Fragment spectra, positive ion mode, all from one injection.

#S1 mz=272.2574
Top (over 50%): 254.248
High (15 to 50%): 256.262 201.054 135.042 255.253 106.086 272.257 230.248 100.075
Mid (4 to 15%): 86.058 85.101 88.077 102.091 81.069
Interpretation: The ion is C16H34NO2+. Estimated probability 0.97. tR 363 s.
Peak formulas, by exact mass: m/z 272.257 C16H34NO2+ (precursor); m/z 254.248 C16H32NO+ (loss of H2O); m/z 230.248 C14H32NO+ (loss of C2H2O); m/z 106.086 C4H12NO2+; m/z 102.091 C5H12NO+; m/z 100.075 C5H10NO+; m/z 85.101 C6H13+; m/z 81.069 C6H9+

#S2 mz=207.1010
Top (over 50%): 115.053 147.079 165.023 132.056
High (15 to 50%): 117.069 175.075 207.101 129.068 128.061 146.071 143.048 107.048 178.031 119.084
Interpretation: The ion is C12H15O3+. Estimated probability 0.99. tR 346 s.
Peak formulas, by exact mass: m/z 207.101 C12H15O3+ (precursor); m/z 175.075 C11H11O2+ (loss of CH4O); m/z 147.079 C10H11O+ (loss of C2H4O2); m/z 146.071 C10H10O+•; m/z 143.048 C10H7O+ (loss of C2H8O2); m/z 132.056 C9H8O+•; m/z 129.068 C10H9+ (loss of C2H6O3); m/z 128.061 C10H8+•; m/z 119.084 C9H11+ (loss of C3H4O3); m/z 117.069 C9H9+ (loss of C3H6O3); m/z 115.053 C9H7+ (loss of C3H8O3); m/z 107.048 C7H7O+
Ranked candidates for C12H14O3 [M+H]+: 1,3-dimethoxy-5,6-dihydronaphthalen-2-ol, COc1cc2c(c(OC)c1O)C=CCC2 (0.07); 4-[(1E)-buta-1,3-dienyl]-2,6-dimethoxyphenol, C=CC=Cc1cc(OC)c(O)c(OC)c1 (0.05); something else (0.88)

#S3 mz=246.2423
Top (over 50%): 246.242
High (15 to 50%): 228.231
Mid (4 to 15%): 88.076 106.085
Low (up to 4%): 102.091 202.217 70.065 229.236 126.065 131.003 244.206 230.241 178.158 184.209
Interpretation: The ion is C14H32NO2+. Estimated probability 1.00. tR 312 s.
Peak formulas, by exact mass: m/z 246.242 C14H32NO2+ (precursor); m/z 228.231 C14H30NO+ (loss of H2O)

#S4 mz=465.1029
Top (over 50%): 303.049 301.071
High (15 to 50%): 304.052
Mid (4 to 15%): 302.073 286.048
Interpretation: The ion is C21H21O12+. Likely class: Flavonoids. Estimated probability 1.00. tR 261 s.
Peak formulas, by exact mass: m/z 303.049 C15H11O7+; m/z 301.071 C16H13O6+

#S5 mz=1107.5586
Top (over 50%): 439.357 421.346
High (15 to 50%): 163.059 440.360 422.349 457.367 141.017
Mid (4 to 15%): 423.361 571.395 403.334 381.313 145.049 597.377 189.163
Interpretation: C53H86O24, [M+H]+: CC1(C)CC2C3=CCC4C5(C)CCC(OC6OC(C(=O)O)C(O)C(O)C6OC6OC(CO)C(O)C(O)C6O)C(C)(CO)C5CCC4(C)C3(C)CCC2(C)C(OC2OCC(O)C(OC3OC(CO)C(O)C(O)C3O)C2O)C1O or an isomer (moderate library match). (Lipids and lipid-like molecules > Prenol lipids). tR 279 s.
Peak formulas, by exact mass: m/z 457.367 C30H49O3+; m/z 439.357 C30H47O2+; m/z 423.361 C30H47O+; m/z 421.346 C30H45O+; m/z 403.334 C30H43+; m/z 381.313 C27H41O+; m/z 189.163 C14H21+; m/z 163.059 C6H11O5+; m/z 145.049 C6H9O4+; m/z 141.017 C6H5O4+

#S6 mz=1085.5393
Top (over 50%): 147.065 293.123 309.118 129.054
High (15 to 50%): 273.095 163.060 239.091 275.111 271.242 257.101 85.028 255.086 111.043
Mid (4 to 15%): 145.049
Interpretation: [M+H]+, C50H84O25, C=CC(C)(CCC=C(C)CCC=C(C)CCC=C(C)COC1OC(C)C(O)C(OC2OC(COC3OC(C)C(O)C(O)C3O)C(O)C(O)C2O)C1O)OC1OC(CO)C(O)C(O)C1OC1OC(CO)C(O)C(O)C1O, Capsianoside ii [level 2] Stereochemistry is not determined. (Lipids and lipid-like molecules > Prenol lipids). tR 306 s.
Peak formulas, by exact mass: m/z 309.118 C12H21O9+; m/z 293.123 C12H21O8+; m/z 275.111 C12H19O7+; m/z 273.095 C12H17O7+; m/z 271.242 C20H31+; m/z 257.101 C12H17O6+; m/z 255.086 C12H15O6+; m/z 239.091 C12H15O5+; m/z 163.060 C6H11O5+; m/z 147.065 C6H11O4+; m/z 145.049 C6H9O4+; m/z 129.054 C6H9O3+; m/z 111.043 C6H7O2+; m/z 85.028 C4H5O2+

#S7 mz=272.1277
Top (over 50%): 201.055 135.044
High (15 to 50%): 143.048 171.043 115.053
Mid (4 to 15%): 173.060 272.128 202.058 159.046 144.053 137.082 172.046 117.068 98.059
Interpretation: [M+H]+, C16H17NO3, O=C(C=CC=Cc1ccc2c(c1)OCO2)N1CCCC1, Piperyline [level 2]. Compound class: Organoheterocyclic compounds > Benzodioxoles. tR 345 s.
Peak formulas, by exact mass: m/z 272.128 C16H18NO3+ (precursor); m/z 201.055 C12H9O3+ (piece *C(=O)C=CC=Cc1ccc2c(c1)OCO2); m/z 173.060 C11H9O2+ (piece *C=CC=Cc1ccc2c(c1)OCO2); m/z 171.043 C11H7O2+; m/z 143.048 C10H7O+; m/z 135.044 C8H7O2+; m/z 115.053 C9H7+; m/z 98.059 C5H8NO+ (piece *C(=O)N1CCCC1)

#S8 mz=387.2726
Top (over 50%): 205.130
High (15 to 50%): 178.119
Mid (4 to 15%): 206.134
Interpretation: The ion is C20H36N4NaO2+. Estimated probability 0.98. tR 265 s.
Peak formulas, by exact mass: m/z 205.130 C10H18N2NaO+; m/z 178.119 C9H17NNaO+

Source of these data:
Source given for the study: food metagenome
Mass spectrometer: maXis
Preparation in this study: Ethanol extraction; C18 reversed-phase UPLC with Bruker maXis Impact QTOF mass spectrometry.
Material: food
Method: C18 RP-UPLC, Bruker maXis Impact QTOF
Extract: ethanol
Data set: ONR - Human Diet - QTOF
